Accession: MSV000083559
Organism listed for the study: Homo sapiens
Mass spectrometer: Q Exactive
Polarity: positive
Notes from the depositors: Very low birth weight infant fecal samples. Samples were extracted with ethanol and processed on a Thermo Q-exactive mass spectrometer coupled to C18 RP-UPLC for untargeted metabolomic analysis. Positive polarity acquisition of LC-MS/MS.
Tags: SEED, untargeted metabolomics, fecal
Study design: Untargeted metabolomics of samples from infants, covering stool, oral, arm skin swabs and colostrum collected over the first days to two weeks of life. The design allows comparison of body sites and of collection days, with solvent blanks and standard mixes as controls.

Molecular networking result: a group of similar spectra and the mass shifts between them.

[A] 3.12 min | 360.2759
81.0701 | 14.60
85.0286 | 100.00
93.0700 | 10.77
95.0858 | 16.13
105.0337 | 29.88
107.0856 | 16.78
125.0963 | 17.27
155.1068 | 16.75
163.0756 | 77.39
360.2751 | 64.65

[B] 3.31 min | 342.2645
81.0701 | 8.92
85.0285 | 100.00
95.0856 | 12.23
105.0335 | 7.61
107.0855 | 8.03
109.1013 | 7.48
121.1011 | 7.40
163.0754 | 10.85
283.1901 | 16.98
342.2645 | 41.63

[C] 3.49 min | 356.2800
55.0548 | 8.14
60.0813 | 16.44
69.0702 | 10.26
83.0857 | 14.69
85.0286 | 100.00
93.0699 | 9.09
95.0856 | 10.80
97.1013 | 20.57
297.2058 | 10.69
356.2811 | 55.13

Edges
A vs B: delta m/z 18.0114, +H2O
C vs B: delta m/z 14.0155, +CH2

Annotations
A: acylcarnitine; CAR 12:0;O; C19H37NO5; [M+H]+.
B: acylcarnitine; CAR 12:1; C19H35NO4; [M+H]+.
C: acylcarnitine; CAR 13:1; C20H37NO4; [M+H]+.
